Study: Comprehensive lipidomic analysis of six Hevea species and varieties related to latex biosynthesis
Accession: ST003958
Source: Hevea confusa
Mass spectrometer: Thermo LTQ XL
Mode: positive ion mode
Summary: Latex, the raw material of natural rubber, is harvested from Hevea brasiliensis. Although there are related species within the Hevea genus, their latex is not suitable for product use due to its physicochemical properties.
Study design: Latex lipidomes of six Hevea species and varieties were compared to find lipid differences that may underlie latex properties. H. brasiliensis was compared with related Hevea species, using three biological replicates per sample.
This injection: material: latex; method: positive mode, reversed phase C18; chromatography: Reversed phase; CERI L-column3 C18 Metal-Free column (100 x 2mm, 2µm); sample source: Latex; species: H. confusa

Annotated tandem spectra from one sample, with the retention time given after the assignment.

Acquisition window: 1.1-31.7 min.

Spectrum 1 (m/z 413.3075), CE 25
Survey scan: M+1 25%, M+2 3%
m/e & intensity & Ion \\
413.308 & 24 & C24H45O3S+ (precursor) \\
365.924 & 1 &  \\
289.078 & 1 &  \\
239.193 & 1 &  \\
204.077 & 2 &  \\
203.073 & 65 & C9H15O3S+ \\
167.073 & 3 &  \\
161.026 & 17 & C6H9O3S+ \\
143.016 & 100 & C6H7O2S+ \\
134.965 & 1 &  \\
131.052 & 4 &  \\
124.087 & 1 &  \\
115.021 & 26 & C5H7OS+ \\
111.965 & 1 &  \\
107.016 & 4 &  \\
105.847 & 1 &  \\
Which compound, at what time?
Ion formula probably C24H45O3S+. May be an in-source fragment. tR 26.45 min.

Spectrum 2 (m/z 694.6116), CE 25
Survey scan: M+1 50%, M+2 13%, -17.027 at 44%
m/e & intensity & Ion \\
677.585 & 71 & C46H77O3+ \\
485.398 & 19 & C32H53O3+ \\
471.383 & 16 &  \\
457.366 & 69 & C30H49O3+ \\
417.336 & 32 &  \\
265.252 & 42 & C18H33O+ \\
247.242 & 24 &  \\
219.138 & 55 & C14H19O2+ \\
205.195 & 27 & C15H25+ \\
205.122 & 40 & C13H17O2+ \\
191.179 & 48 & C14H23+ \\
191.106 & 32 & C12H15O2+ \\
187.111 & 24 & C13H15O+ \\
163.148 & 23 & C12H19+ \\
153.091 & 100 & C9H13O2+ \\
151.075 & 22 & C9H11O2+ \\
149.132 & 30 & C11H17+ \\
137.132 & 29 & C10H17+ \\
135.116 & 19 & C10H15+ \\
135.080 & 35 & C9H11O+ \\
123.116 & 27 & C9H15+ \\
109.101 & 26 & C8H13+ \\
Identity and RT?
C46H80NO3+; most likely C46H76O3 as [M+NH4]+. No structure assigned. tR 26.29 min.
Structure candidates for C46H76O3 [M+NH4]+, most likely first: CCCCCCCCCCCCCCCCCC(=O)Oc1cc2c(c(C)c1C)OC(C)(CCC=C(C)CCC=C(C)CCC=C(C)C)CC2 (in silico): 11%; other: 89%

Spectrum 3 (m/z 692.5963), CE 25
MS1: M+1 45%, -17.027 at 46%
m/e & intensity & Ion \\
692.596 & 19 & C46H78NO3+ (precursor) \\
675.569 & 100 & C46H75O3+ \\
483.384 & 17 &  \\
469.369 & 21 &  \\
455.351 & 56 &  \\
415.320 & 52 &  \\
263.237 & 20 &  \\
247.242 & 17 & C18H31+ \\
219.138 & 40 & C14H19O2+ \\
205.195 & 33 & C15H25+ \\
205.122 & 35 & C13H17O2+ \\
191.179 & 51 & C14H23+ \\
191.107 & 39 & C12H15O2+ \\
177.091 & 17 & C11H13O2+ \\
163.148 & 29 & C12H19+ \\
161.096 & 23 & C11H13O+ \\
153.091 & 31 & C9H13O2+ \\
151.075 & 31 & C9H11O2+ \\
149.132 & 38 & C11H17+ \\
137.132 & 36 & C10H17+ \\
123.116 & 27 & C9H15+ \\
109.101 & 27 & C8H13+ \\
Which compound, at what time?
C46H78NO3+; most likely C46H74O3 as [M+NH4]+. No structure assigned. tR 25.48 min.
Structure candidates for C46H74O3 [M+NH4]+, most likely first: CCCCCCCCC=CCCCCCCCC(=O)Oc1cc2c(c(C)c1C)OC(C)(CCC=C(C)CCC=C(C)CCC=C(C)C)CC2 (in silico): 17%; CCCCCCCCC=CCCCCCCCC(=O)Oc1cc(C)c2c(c1C)CCC(C)(CCC=C(C)CCC=C(C)CCC=C(C)C)O2 (in silico): 4%; other: 79%

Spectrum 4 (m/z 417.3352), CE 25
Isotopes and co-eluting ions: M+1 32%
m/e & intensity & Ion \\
417.336 & 63 & C27H45O3+ (precursor) \\
399.324 & 2 &  \\
265.252 & 30 &  \\
247.242 & 10 &  \\
195.137 & 3 &  \\
177.163 & 1 &  \\
163.147 & 2 &  \\
154.094 & 2 &  \\
153.091 & 100 & C9H13O2+ \\
151.075 & 2 &  \\
149.132 & 3 &  \\
149.095 & 2 &  \\
143.017 & 1 &  \\
137.096 & 2 &  \\
135.116 & 4 &  \\
135.080 & 23 & C9H11O+ \\
121.101 & 2 &  \\
111.117 & 2 &  \\
109.100 & 2 &  \\
Annotation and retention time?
The ion is C27H45O3+. tR 26.43 min.

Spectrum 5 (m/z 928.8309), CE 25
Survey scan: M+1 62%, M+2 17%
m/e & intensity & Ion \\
914.936 & 10 &  \\
911.232 & 14 &  \\
910.239 & 34 &  \\
909.227 & 58 &  \\
818.567 & 9 &  \\
712.433 & 12 &  \\
631.561 & 16 & C41H75O4+ \\
630.552 & 44 &  \\
629.802 & 11 &  \\
629.549 & 75 &  \\
600.497 & 17 & C38H66NO4+ \\
599.500 & 43 & C39H67O4+ \\
385.673 & 10 &  \\
335.223 & 10 &  \\
334.078 & 18 &  \\
333.074 & 100 &  \\
317.092 & 11 &  \\
220.046 & 9 &  \\
140.099 & 10 &  \\
108.926 & 9 &  \\
Identity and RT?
Lipid: TG 56:4 (C59H106O6, [M+NH4]+). Sum composition; the individual chains are not resolved. tR 27.57 min.
